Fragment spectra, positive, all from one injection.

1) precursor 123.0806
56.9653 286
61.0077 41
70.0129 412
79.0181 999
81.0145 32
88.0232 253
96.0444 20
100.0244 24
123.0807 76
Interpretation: Ion C8H11O+, likely [M+H]+ of C8H10O; structure open. Estimated probability 0.97. RT = 0.3 min.
Annotated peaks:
  m/z 79.0181 C5H3O+ loss of C3H8
  m/z 123.0807 precursor

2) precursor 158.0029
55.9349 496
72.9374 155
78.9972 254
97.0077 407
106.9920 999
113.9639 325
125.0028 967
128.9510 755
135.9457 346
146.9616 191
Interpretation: No annotation. RT = 0.7 min

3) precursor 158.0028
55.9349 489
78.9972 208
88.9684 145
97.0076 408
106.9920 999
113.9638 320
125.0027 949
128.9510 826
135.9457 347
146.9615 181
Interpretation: No confident match or formula. RT = 0.9 min

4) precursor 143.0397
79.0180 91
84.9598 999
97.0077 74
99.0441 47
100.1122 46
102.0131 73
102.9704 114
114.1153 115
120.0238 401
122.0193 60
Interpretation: No annotation. RT = 2.0 min

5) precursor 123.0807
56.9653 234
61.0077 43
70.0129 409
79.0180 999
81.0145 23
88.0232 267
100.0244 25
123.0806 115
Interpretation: Ion C8H11O+, likely [M+H]+ of C8H10O; structure open. Estimated probability 0.97. RT = 2.5 min.
Annotated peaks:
  m/z 79.0180 C5H3O+ loss of C3H8
  m/z 123.0806 precursor

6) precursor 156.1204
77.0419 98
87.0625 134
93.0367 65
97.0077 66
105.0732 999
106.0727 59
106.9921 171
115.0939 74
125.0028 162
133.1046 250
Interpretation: Not annotated. RT = 2.9 min

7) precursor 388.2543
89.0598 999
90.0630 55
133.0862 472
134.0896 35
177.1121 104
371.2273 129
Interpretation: Octaethylene glycol, OCCOCCOCCOCCOCCOCCOCCOCCO; C16H34O9, [M+NH4]+. No standard was run. Estimated probability 0.90. RT = 3.1 min.
Annotated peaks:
  m/z 89.0598 C4H9O2+ from *CCOCCO
  m/z 133.0862 C6H13O3+ from *CCOCCOCCO
  m/z 177.1121 C8H17O4+ from *CCOCCOCCOCCO
  m/z 371.2273 C16H35O9+ loss of NH3
Chance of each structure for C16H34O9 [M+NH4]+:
  Octaethylene glycol, OCCOCCOCCOCCOCCOCCOCCOCCO, p=90%
  other, p=10%

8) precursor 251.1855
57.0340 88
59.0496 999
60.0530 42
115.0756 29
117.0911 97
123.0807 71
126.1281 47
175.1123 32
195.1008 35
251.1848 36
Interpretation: Ion C12H27O5+, likely [M+H]+ of C12H26O5; structure open. Class: Organooxygen compounds. Estimated probability 0.95. RT = 3.4 min.
Annotated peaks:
  m/z 57.0340 C3H5O+ loss of C9H22O4
  m/z 59.0496 C3H7O+ loss of C9H20O4
  m/z 117.0911 C6H13O2+ loss of C6H14O3
  m/z 123.0807 C8H11O+ loss of C4H16O4
  m/z 251.1848 precursor
Chance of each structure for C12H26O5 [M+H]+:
  Tetrapropylene glycol, CC(O)COC(C)COC(C)COC(C)CO, p=48%
  CC(O)COCC(C)OC(C)COCC(C)O, p=5%
  1-[2-[2-(2-hydroxypropoxy)propoxy]propoxy]propan-2-ol, CC(O)COCC(C)OCC(C)OCC(C)O, p=4%
  CC(O)COC(C)COCC(C)OCC(C)O, p=4%
  other, p=39%

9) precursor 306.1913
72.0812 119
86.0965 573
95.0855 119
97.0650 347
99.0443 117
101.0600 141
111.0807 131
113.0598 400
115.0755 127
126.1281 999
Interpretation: The ion is C14H28NO6+. Estimated probability 0.99. RT = 3.5 min.
Annotated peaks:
  m/z 95.0855 C7H11+
  m/z 97.0650 C6H9O+
  m/z 99.0443 C5H7O2+
  m/z 101.0600 C5H9O2+
  m/z 111.0807 C7H11O+ loss of C7H17NO5
  m/z 113.0598 C6H9O2+ loss of C8H19NO4
  m/z 115.0755 C6H11O2+ loss of C8H17NO4

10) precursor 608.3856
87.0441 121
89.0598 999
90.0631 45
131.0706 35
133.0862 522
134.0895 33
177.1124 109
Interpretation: C26H54O14, [M+NH4]+: HO-PEG13-OH or an isomer (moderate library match). C(COCCOCCOCCOCCOCCO)OCCOCCOCCOCCOCCOCCOCCO. RT = 3.5 min.
Annotated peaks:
  m/z 87.0441 C4H7O2+
  m/z 89.0598 C4H9O2+
  m/z 133.0862 C6H13O3+
  m/z 177.1124 C8H17O4+

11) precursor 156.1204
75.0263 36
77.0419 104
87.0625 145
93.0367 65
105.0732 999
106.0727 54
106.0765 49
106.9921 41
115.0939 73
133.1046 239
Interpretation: Unknown. RT = 3.6 min

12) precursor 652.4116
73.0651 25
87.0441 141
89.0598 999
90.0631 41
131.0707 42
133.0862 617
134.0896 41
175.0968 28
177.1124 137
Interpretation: Tentative: HO-PEG14-OH (C28H58O15, [M+NH4]+), OCCOCCOCCOCCOCCOCCOCCOCCOCCOCCOCCOCCOCCOCCO, or a close isomer. RT = 3.6 min.
Annotated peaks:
  m/z 73.0651 C4H9O+
  m/z 87.0441 C4H7O2+
  m/z 89.0598 C4H9O2+
  m/z 131.0707 C6H11O3+
  m/z 133.0862 C6H13O3+
  m/z 175.0968 C8H15O4+
  m/z 177.1124 C8H17O4+

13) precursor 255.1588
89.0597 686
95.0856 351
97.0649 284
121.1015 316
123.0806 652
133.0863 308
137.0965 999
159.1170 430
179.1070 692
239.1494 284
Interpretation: The ion is C14H23O4+. Estimated probability 1.00. RT = 3.6 min.
Annotated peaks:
  m/z 95.0856 C7H11+ loss of C7H12O4
  m/z 97.0649 C6H9O+ loss of C8H14O3
  m/z 121.1015 C9H13+ loss of C5H10O4
  m/z 123.0806 C8H11O+ loss of C6H12O3
  m/z 137.0965 C9H13O+ loss of C5H10O3
  m/z 159.1170 C12H15+ loss of C2H8O4
  m/z 179.1070 C11H15O2+ loss of C3H8O2

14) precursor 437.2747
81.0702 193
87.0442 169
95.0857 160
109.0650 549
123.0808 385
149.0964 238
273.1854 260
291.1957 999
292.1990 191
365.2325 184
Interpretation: Ion C21H41O9+, likely [M+H]+ of C21H40O9; structure open. Estimated probability 0.92. RT = 3.7 min.
Annotated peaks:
  m/z 81.0702 C6H9+
  m/z 87.0442 C4H7O2+
  m/z 95.0857 C7H11+
  m/z 109.0650 C7H9O+
  m/z 123.0808 C8H11O+
  m/z 149.0964 C10H13O+
  m/z 273.1854 C18H25O2+ loss of C3H16O7
  m/z 291.1957 C18H27O3+ loss of C3H14O6
  m/z 365.2325 C21H33O5+ loss of H8O4

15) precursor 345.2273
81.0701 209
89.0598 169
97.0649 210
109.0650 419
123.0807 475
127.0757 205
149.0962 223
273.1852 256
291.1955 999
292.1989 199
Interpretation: Ion C18H33O6+, likely [M+H]+ of C18H32O6; structure open. Estimated probability 0.94. RT = 3.7 min.
Annotated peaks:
  m/z 81.0701 C6H9+
  m/z 89.0598 C4H9O2+
  m/z 97.0649 C6H9O+
  m/z 109.0650 C7H9O+
  m/z 123.0807 C8H11O+
  m/z 127.0757 C7H11O2+
  m/z 149.0962 C10H13O+ loss of C8H20O5
  m/z 273.1852 C18H25O2+ loss of H8O4
  m/z 291.1955 C18H27O3+ loss of 3 H2O
Chance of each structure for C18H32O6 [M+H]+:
  delta14-9-PhytoF, CCC(O)C=CC(O)C1CC(O)C(CCCCCCCC(=O)O)O1, p=8%
  FA 18:2+4O, CCC(O)C1CC(O)C(C=CC(O)CCCCCCCC(=O)O)O1, p=5%
  delta14-10-PhytoF, CCC(O)C=CC1OC(C(O)CCCCCCCC(=O)O)CC1O, p=4%
  other, p=83%

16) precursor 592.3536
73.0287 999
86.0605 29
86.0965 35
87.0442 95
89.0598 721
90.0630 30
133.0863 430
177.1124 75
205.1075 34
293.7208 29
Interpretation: Ion C25H54NO14+, likely [M+NH4]+ of C25H50O14; structure open. Class: Carboxylic acids and derivatives. Estimated probability 0.96. RT = 3.7 min.
Annotated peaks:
  m/z 73.0287 C3H5O2+
  m/z 87.0442 C4H7O2+
  m/z 89.0598 C4H9O2+
  m/z 133.0863 C6H13O3+
  m/z 177.1124 C8H17O4+
Chance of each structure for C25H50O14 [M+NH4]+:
  O=COCCOCCOCCOCCOCCOCCOCCOCCOCCOCCOCCOCCO (in silico), p=19%
  COC(=O)COCCOCCOCCOCCOCCOCCOCCOCCOCCOCCOCCO, p=5%
  O=C(O)CCOCCOCCOCCOCCOCCOCCOCCOCCOCCOCCOCCO, p=4%
  other, p=72%

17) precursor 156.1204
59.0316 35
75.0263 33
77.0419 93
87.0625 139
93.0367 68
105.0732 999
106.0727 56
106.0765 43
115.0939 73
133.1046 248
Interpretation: No confident match or formula. RT = 3.8 min

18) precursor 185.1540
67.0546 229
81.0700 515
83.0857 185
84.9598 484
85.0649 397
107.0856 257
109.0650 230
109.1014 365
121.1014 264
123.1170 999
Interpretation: Ion C11H21O2+, likely [M+H]+ of C11H20O2; structure open. Estimated probability 0.93. RT = 3.8 min.
Annotated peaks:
  m/z 67.0546 C5H7+ loss of C6H14O2
  m/z 81.0700 C6H9+ loss of C5H12O2
  m/z 83.0857 C6H11+ loss of C5H10O2
  m/z 85.0649 C5H9O+ loss of C6H12O
  m/z 107.0856 C8H11+ loss of C3H10O2
  m/z 109.1014 C8H13+ loss of C3H8O2
  m/z 121.1014 C9H13+ loss of C2H8O2
  m/z 123.1170 C9H15+ loss of C2H6O2
Chance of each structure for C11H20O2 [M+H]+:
  undecane-2,9-dione, CCC(=O)CCCCCCC(C)=O, p=10%
  CCC(=O)C1(C)CC(O)CC1(C)C, p=4%
  other, p=86%

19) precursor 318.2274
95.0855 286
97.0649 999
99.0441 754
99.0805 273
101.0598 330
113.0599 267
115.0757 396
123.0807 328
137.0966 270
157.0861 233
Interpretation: Tentative composition C16H32NO5+. Estimated probability 0.63. RT = 3.9 min.
Annotated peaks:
  m/z 95.0855 C7H11+
  m/z 97.0649 C6H9O+
  m/z 99.0441 C5H7O2+
  m/z 99.0805 C6H11O+
  m/z 101.0598 C5H9O2+
  m/z 113.0599 C6H9O2+
  m/z 115.0757 C6H11O2+
  m/z 123.0807 C8H11O+ loss of C8H21NO4
  m/z 137.0966 C9H13O+ loss of C7H19NO4
  m/z 157.0861 C8H13O3+ loss of C8H19NO2

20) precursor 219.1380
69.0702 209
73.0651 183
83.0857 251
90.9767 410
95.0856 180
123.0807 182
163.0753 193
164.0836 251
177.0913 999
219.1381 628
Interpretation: The ion is C14H19O2+. Estimated probability 0.97. RT = 3.9 min.
Annotated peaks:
  m/z 69.0702 C5H9+ loss of C9H10O2
  m/z 73.0651 C4H9O+ loss of C10H10O
  m/z 83.0857 C6H11+ loss of C8H8O2
  m/z 95.0856 C7H11+ loss of C7H8O2
  m/z 123.0807 C8H11O+ loss of C6H8O
  m/z 163.0753 C10H11O2+ loss of C4H8
  m/z 164.0836 C10H12O2+•
  m/z 177.0913 C11H13O2+ loss of C3H6
  m/z 219.1381 precursor

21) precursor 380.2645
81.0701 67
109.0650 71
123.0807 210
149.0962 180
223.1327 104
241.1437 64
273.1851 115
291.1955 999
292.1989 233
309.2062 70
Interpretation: Ion C18H38NO7+, likely [M+NH4]+ of C18H34O7; structure open. Estimated probability 0.91. RT = 3.9 min.
Annotated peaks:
  m/z 81.0701 C6H9+
  m/z 109.0650 C7H9O+
  m/z 123.0807 C8H11O+
  m/z 149.0962 C10H13O+
  m/z 291.1955 C18H27O3+ loss of H11NO4
  m/z 309.2062 C18H29O4+ loss of H9NO3

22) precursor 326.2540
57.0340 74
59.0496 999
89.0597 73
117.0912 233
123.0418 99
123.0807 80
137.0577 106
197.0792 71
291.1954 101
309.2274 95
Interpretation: The ion is C15H36NO6+. This ion alone may not settle the call. Estimated probability 0.92. RT = 3.9 min.
Annotated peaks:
  m/z 57.0340 C3H5O+
  m/z 59.0496 C3H7O+
  m/z 89.0597 C4H9O2+
  m/z 117.0912 C6H13O2+
  m/z 123.0807 C8H11O+
  m/z 309.2274 C15H33O6+ loss of NH3

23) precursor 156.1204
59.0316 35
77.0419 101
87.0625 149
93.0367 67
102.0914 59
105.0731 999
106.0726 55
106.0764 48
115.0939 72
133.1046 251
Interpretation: Unknown. RT = 3.9 min

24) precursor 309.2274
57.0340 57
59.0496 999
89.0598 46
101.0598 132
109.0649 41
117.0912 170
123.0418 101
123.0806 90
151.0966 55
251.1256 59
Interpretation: Ion C15H33O6+, likely [M+H]+ of C15H32O6; structure open. Estimated probability 0.98. RT = 4.0 min.
Annotated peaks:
  m/z 57.0340 C3H5O+
  m/z 59.0496 C3H7O+
  m/z 89.0598 C4H9O2+
  m/z 101.0598 C5H9O2+
  m/z 109.0649 C7H9O+
  m/z 117.0912 C6H13O2+ loss of C9H20O4
  m/z 123.0806 C8H11O+ loss of C7H22O5
  m/z 151.0966 C6H15O4+ loss of C9H18O2

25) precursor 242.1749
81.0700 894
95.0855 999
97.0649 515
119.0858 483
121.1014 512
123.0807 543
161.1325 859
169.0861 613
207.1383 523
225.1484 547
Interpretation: The ion is C13H24NO3+. Estimated probability 1.00. RT = 4.1 min.
Annotated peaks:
  m/z 81.0700 C6H9+ loss of C7H15NO3
  m/z 95.0855 C7H11+ loss of C6H13NO3
  m/z 97.0649 C6H9O+ loss of C7H15NO2
  m/z 119.0858 C9H11+ loss of C4H13NO3
  m/z 121.1014 C9H13+ loss of C4H11NO3
  m/z 123.0807 C8H11O+ loss of C5H13NO2
  m/z 161.1325 C12H17+ loss of CH7NO3
  m/z 169.0861 C9H13O3+ loss of C4H11N
  m/z 207.1383 C13H19O2+ loss of H2O + NH3
  m/z 225.1484 C13H21O3+ loss of NH3

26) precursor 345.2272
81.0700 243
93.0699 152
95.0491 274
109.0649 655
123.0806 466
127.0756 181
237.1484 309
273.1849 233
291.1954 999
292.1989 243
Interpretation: Ion C18H33O6+, likely [M+H]+ of C18H32O6; structure open. Estimated probability 0.96. RT = 4.1 min.
Annotated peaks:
  m/z 81.0700 C6H9+
  m/z 93.0699 C7H9+
  m/z 95.0491 C6H7O+
  m/z 109.0649 C7H9O+
  m/z 123.0806 C8H11O+
  m/z 127.0756 C7H11O2+
  m/z 273.1849 C18H25O2+ loss of H8O4
  m/z 291.1954 C18H27O3+ loss of 3 H2O
Chance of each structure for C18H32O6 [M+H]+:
  delta14-9-PhytoF, CCC(O)C=CC(O)C1CC(O)C(CCCCCCCC(=O)O)O1, p=8%
  FA 18:2+4O, CCC(O)C1CC(O)C(C=CC(O)CCCCCCCC(=O)O)O1, p=5%
  delta14-10-PhytoF, CCC(O)C=CC1OC(C(O)CCCCCCCC(=O)O)CC1O, p=4%
  other, p=83%

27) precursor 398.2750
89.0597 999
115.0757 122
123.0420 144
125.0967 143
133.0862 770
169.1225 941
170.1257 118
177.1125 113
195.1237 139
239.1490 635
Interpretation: Ion C18H40NO8+, likely [M+NH4]+ of C18H36O8; structure open. Estimated probability 0.90. RT = 4.1 min.
Annotated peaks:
  m/z 89.0597 C4H9O2+
  m/z 115.0757 C6H11O2+
  m/z 125.0967 C8H13O+
  m/z 133.0862 C6H13O3+
  m/z 169.1225 C10H17O2+
  m/z 177.1125 C8H17O4+
  m/z 195.1237 C8H19O5+
  m/z 239.1490 C10H23O6+ loss of C8H17NO2

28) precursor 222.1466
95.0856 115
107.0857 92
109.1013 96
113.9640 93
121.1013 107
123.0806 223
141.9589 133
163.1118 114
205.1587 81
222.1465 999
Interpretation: The ion is C11H21NNaO2+. This ion alone may not settle the call. Estimated probability 0.93. RT = 4.1 min.
Annotated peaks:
  m/z 95.0856 C7H11+ loss of C4H10NNaO2
  m/z 107.0857 C8H11+ loss of C3H10NNaO2
  m/z 109.1013 C8H13+ loss of C3H8NNaO2
  m/z 121.1013 C9H13+ loss of C2H8NNaO2
  m/z 123.0806 C8H11O+ loss of C3H10NNaO
  m/z 163.1118 C11H15O+ loss of H6NNaO
  m/z 222.1465 precursor

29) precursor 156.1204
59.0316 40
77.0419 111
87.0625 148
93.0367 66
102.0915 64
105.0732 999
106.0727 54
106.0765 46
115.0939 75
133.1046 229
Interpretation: Not annotated. RT = 4.1 min

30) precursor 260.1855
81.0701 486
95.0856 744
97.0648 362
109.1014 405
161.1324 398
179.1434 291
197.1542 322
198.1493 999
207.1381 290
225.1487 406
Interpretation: The ion is C13H26NO4+. Estimated probability 0.98. RT = 4.1 min.
Annotated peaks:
  m/z 81.0701 C6H9+ loss of C7H17NO4
  m/z 95.0856 C7H11+ loss of C6H15NO4
  m/z 97.0648 C6H9O+ loss of C7H17NO3
  m/z 109.1014 C8H13+ loss of C5H13NO4
  m/z 161.1324 C12H17+ loss of CH9NO4
  m/z 179.1434 C12H19O+ loss of CH7NO3
  m/z 197.1542 C12H21O2+ loss of CH5NO2
  m/z 198.1493 C11H20NO2+ loss of C2H6O2
  m/z 207.1381 C13H19O2+ loss of 2 H2O + NH3
  m/z 225.1487 C13H21O3+ loss of H2O + NH3

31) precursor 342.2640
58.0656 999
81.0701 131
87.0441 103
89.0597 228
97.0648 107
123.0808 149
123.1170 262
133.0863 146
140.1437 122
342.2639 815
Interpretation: Tentative composition C19H36NO4+. Estimated probability 0.88. RT = 4.1 min.
Annotated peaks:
  m/z 58.0656 C3H8N+
  m/z 81.0701 C6H9+
  m/z 87.0441 C4H7O2+
  m/z 97.0648 C6H9O+
  m/z 123.0808 C8H11O+
  m/z 123.1170 C9H15+
  m/z 140.1437 C9H18N+
  m/z 342.2639 precursor

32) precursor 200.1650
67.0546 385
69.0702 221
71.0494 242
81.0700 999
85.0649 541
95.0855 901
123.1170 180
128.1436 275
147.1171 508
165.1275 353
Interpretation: The ion is C11H22NO2+. Estimated probability 0.96. RT = 4.1 min.
Annotated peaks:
  m/z 67.0546 C5H7+ loss of C6H15NO2
  m/z 69.0702 C5H9+ loss of C6H13NO2
  m/z 71.0494 C4H7O+ loss of C7H15NO
  m/z 81.0700 C6H9+ loss of C5H13NO2
  m/z 85.0649 C5H9O+ loss of C6H13NO
  m/z 95.0855 C7H11+ loss of C4H11NO2
  m/z 123.1170 C9H15+ loss of C2H7NO2
  m/z 128.1436 C8H18N+ loss of C3H4O2
  m/z 147.1171 C11H15+ loss of 2 H2O + NH3
  m/z 165.1275 C11H17O+ loss of H2O + NH3

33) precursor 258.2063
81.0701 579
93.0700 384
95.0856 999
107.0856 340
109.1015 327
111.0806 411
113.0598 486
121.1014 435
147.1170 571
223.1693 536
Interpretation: Ion C14H28NO3+, likely [M+NH4]+ of C14H24O3; structure open. Estimated probability 0.92. RT = 4.2 min.
Annotated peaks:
  m/z 81.0701 C6H9+ loss of C8H19NO3
  m/z 93.0700 C7H9+ loss of C7H19NO3
  m/z 95.0856 C7H11+ loss of C7H17NO3
  m/z 107.0856 C8H11+ loss of C6H17NO3
  m/z 109.1015 C8H13+ loss of C6H15NO3
  m/z 111.0806 C7H11O+ loss of C7H17NO2
  m/z 113.0598 C6H9O2+ loss of C8H19NO
  m/z 121.1014 C9H13+ loss of C5H15NO3
  m/z 147.1170 C11H15+ loss of C3H13NO3
  m/z 223.1693 C14H23O2+ loss of H2O + NH3

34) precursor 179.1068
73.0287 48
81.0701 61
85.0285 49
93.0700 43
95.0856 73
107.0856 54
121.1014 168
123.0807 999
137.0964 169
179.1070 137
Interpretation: The ion is C11H15O2+. Estimated probability 1.00. RT = 4.2 min.
Annotated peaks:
  m/z 73.0287 C3H5O2+ loss of C8H10
  m/z 81.0701 C6H9+ loss of C5H6O2
  m/z 85.0285 C4H5O2+ loss of C7H10
  m/z 93.0700 C7H9+ loss of C4H6O2
  m/z 95.0856 C7H11+ loss of C4H4O2
  m/z 107.0856 C8H11+ loss of C3H4O2
  m/z 121.1014 C9H13+ loss of C2H2O2
  m/z 123.0807 C8H11O+ loss of C3H4O
  m/z 137.0964 C9H13O+ loss of C2H2O
  m/z 179.1070 precursor

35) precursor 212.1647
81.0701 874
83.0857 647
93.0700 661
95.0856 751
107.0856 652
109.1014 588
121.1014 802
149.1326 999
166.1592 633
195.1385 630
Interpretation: The ion is C12H22NO2+. Estimated probability 1.00. RT = 4.2 min.
Annotated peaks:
  m/z 81.0701 C6H9+ loss of C6H13NO2
  m/z 83.0857 C6H11+ loss of C6H11NO2
  m/z 93.0700 C7H9+ loss of C5H13NO2
  m/z 95.0856 C7H11+ loss of C5H11NO2
  m/z 107.0856 C8H11+ loss of C4H11NO2
  m/z 109.1014 C8H13+ loss of C4H9NO2
  m/z 121.1014 C9H13+ loss of C3H9NO2
  m/z 149.1326 C11H17+ loss of CH5NO2
  m/z 166.1592 C11H20N+ loss of CH2O2
  m/z 195.1385 C12H19O2+ loss of NH3

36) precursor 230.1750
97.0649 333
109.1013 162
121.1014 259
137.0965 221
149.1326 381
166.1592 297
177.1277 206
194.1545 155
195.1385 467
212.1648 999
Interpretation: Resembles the [M+H]+ spectrum of Dodecanedioic acid (O=C(O)CCCCCCCCCCC(=O)O, m/z 231.1591); the precursor differs by +HN -O. So [M+H]+ of C12H23NO3. Treat the relationship as a lead only. RT = 4.2 min.
Annotated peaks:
  m/z 97.0649 C6H9O+ loss of C6H15NO2
  m/z 109.1013 C8H13+ loss of C4H11NO3
  m/z 121.1014 C9H13+ loss of C3H11NO3
  m/z 149.1326 C11H17+ loss of CH7NO3
  m/z 166.1592 C11H20N+ loss of CH2O2 + H2O
  m/z 177.1277 C12H17O+ loss of 2 H2O + NH3
  m/z 194.1545 C12H20NO+ loss of 2 H2O
  m/z 195.1385 C12H19O2+ loss of H2O + NH3
  m/z 212.1648 C12H22NO2+ loss of H2O

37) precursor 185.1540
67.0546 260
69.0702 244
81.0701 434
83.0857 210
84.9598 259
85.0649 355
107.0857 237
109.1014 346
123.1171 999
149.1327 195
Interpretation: Ion C11H21O2+, likely [M+H]+ of C11H20O2; structure open. Estimated probability 0.94. RT = 4.2 min.
Annotated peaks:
  m/z 67.0546 C5H7+ loss of C6H14O2
  m/z 69.0702 C5H9+ loss of C6H12O2
  m/z 81.0701 C6H9+ loss of C5H12O2
  m/z 83.0857 C6H11+ loss of C5H10O2
  m/z 85.0649 C5H9O+ loss of C6H12O
  m/z 107.0857 C8H11+ loss of C3H10O2
  m/z 109.1014 C8H13+ loss of C3H8O2
  m/z 123.1171 C9H15+ loss of C2H6O2
  m/z 149.1327 C11H17+ loss of 2 H2O
Chance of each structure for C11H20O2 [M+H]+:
  undecane-2,9-dione, CCC(=O)CCCCCCC(C)=O, p=10%
  CCC(=O)C1(C)CC(O)CC1(C)C, p=4%
  other, p=86%

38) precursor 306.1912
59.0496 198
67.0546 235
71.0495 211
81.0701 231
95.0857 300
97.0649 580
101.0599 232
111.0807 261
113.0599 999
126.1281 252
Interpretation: The ion is C14H28NO6+. Estimated probability 0.99. RT = 4.2 min.
Annotated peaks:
  m/z 59.0496 C3H7O+
  m/z 67.0546 C5H7+
  m/z 71.0495 C4H7O+
  m/z 81.0701 C6H9+
  m/z 95.0857 C7H11+
  m/z 97.0649 C6H9O+
  m/z 101.0599 C5H9O2+
  m/z 111.0807 C7H11O+ loss of C7H17NO5
  m/z 113.0599 C6H9O2+ loss of C8H19NO4

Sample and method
Acquired on: Q Exactive
Study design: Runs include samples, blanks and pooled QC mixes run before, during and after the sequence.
Run type: blank
Project: Laboratory UC Berkeley Metabolomics
Repository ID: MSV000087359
